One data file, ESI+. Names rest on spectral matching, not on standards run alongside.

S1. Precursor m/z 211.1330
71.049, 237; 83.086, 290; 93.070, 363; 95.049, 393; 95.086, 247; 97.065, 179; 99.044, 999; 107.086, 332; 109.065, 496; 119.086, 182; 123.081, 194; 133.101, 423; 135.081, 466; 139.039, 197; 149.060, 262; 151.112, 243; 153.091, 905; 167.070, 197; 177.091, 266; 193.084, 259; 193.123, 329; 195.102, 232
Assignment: Composition C12H19O3+; not identified further. Estimated probability 1.00. Observed at 2.4 min.
Peak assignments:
71.049 C4H7O+ loss of C8H12O2
83.086 C6H11+ loss of C6H8O3
93.070 C7H9+ loss of C5H10O3
95.049 C6H7O+ loss of C6H12O2
95.086 C7H11+ loss of C5H8O3
97.065 C6H9O+ loss of C6H10O2
99.044 C5H7O2+ loss of C7H12O
107.086 C8H11+ loss of C4H8O3
109.065 C7H9O+ loss of C5H10O2
119.086 C9H11+ loss of C3H8O3
123.081 C8H11O+ loss of C4H8O2
133.101 C10H13+ loss of C2H6O3
135.081 C9H11O+ loss of C3H8O2
139.039 C7H7O3+ loss of C5H12
149.060 C9H9O2+ loss of C3H10O
151.112 C10H15O+ loss of C2H4O2
153.091 C9H13O2+ loss of C3H6O
167.070 C9H11O3+ loss of C3H8
177.091 C11H13O2+ loss of CH6O
193.123 C12H17O2+ loss of H2O
195.102 C11H15O3+ loss of CH4

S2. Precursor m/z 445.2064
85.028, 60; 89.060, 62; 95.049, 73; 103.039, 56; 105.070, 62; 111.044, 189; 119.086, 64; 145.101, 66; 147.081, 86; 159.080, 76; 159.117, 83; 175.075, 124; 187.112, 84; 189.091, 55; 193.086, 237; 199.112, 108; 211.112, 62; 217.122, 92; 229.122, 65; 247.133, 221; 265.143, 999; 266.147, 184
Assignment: Level 2: C21H32O10 | [M+H]+ | CC(C=CC1(O)C2(C)COC1(C)CC(OC1OC(CO)C(O)C(O)C1O)C2)=CC(=O)O No standard was run, so an isomer is possible. Observed at 2.5 min.
Peak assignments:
85.028 C4H5O2+
95.049 C6H7O+
105.070 C8H9+
111.044 C6H7O2+
119.086 C9H11+
145.101 C11H13+
147.081 C10H11O+
159.080 C11H11O+
159.117 C12H15+
175.075 C11H11O2+
187.112 C13H15O+
189.091 C12H13O2+
193.086 C11H13O3+
199.112 C14H15O+
211.112 C15H15O+
217.122 C14H17O2+
229.122 C15H17O2+
247.133 C15H19O3+ loss of C6H14O7
265.143 C15H21O4+ loss of C6H12O6

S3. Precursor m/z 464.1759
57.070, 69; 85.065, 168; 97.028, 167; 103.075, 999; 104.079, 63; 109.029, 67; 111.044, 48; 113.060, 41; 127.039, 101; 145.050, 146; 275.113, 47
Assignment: C19H30NO12+; most likely C19H26O12 as [M+NH4]+. No structure assigned. Estimated probability 0.96. Observed at 2.5 min.
Peak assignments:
57.070 C4H9+
85.065 C5H9O+
97.028 C5H5O2+
103.075 C5H11O2+
109.029 C6H5O2+
111.044 C6H7O2+
113.060 C6H9O2+
127.039 C6H7O3+
145.050 C6H9O4+
275.113 C12H19O7+ loss of C7H11NO5

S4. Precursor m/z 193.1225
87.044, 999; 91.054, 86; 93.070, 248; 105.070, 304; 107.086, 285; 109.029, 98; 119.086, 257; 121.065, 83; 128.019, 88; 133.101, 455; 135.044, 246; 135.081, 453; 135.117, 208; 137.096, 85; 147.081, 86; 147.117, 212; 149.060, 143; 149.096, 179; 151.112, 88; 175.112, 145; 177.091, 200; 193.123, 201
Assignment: Composition C12H17O2+; not identified further. Estimated probability 1.00. Observed at 2.5 min.
Peak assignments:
87.044 C4H7O2+ loss of C8H10
91.054 C7H7+ loss of C5H10O2
93.070 C7H9+ loss of C5H8O2
105.070 C8H9+ loss of C4H8O2
107.086 C8H11+ loss of C4H6O2
109.029 C6H5O2+ loss of C6H12
119.086 C9H11+ loss of C3H6O2
121.065 C8H9O+ loss of C4H8O
133.101 C10H13+ loss of C2H4O2
135.044 C8H7O2+ loss of C4H10
135.081 C9H11O+ loss of C3H6O
135.117 C10H15+ loss of C2H2O2
137.096 C9H13O+ loss of C3H4O
147.081 C10H11O+ loss of C2H6O
147.117 C11H15+ loss of CH2O2
149.060 C9H9O2+ loss of C3H8
149.096 C10H13O+ loss of C2H4O
151.112 C10H15O+ loss of C2H2O
175.112 C12H15O+ loss of H2O
177.091 C11H13O2+ loss of CH4
193.123 precursor

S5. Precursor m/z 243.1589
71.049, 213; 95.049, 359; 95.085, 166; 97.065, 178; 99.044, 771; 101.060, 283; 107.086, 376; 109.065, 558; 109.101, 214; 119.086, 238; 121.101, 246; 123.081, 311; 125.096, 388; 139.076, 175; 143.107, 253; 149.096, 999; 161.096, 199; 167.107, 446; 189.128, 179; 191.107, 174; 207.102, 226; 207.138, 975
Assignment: Composition C13H23O4+; not identified further. Estimated probability 1.00. Observed at 2.5 min.
Peak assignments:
71.049 C4H7O+ loss of C9H16O3
95.049 C6H7O+ loss of C7H16O3
95.085 C7H11+ loss of C6H12O4
97.065 C6H9O+ loss of C7H14O3
99.044 C5H7O2+ loss of C8H16O2
101.060 C5H9O2+ loss of C8H14O2
107.086 C8H11+ loss of C5H12O4
109.065 C7H9O+ loss of C6H14O3
109.101 C8H13+ loss of C5H10O4
119.086 C9H11+ loss of C4H12O4
121.101 C9H13+ loss of C4H10O4
123.081 C8H11O+ loss of C5H12O3
125.096 C8H13O+ loss of C5H10O3
139.076 C8H11O2+ loss of C5H12O2
143.107 C8H15O2+ loss of C5H8O2
149.096 C10H13O+ loss of C3H10O3
161.096 C11H13O+ loss of C2H10O3
167.107 C10H15O2+ loss of C3H8O2
189.128 C13H17O+ loss of 3 H2O
191.107 C12H15O2+ loss of CH8O2
207.138 C13H19O2+ loss of 2 H2O

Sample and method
Species: Homo sapiens
MS platform: Q Exactive
Preparation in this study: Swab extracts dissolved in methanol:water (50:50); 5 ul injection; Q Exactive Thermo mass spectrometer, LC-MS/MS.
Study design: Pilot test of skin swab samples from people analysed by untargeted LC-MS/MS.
Sample: extract: methanol:water (50:50); method: Q Exactive, LC-MS/MS; material: skin swab
Title: CMI Loreal pilot swab samples test
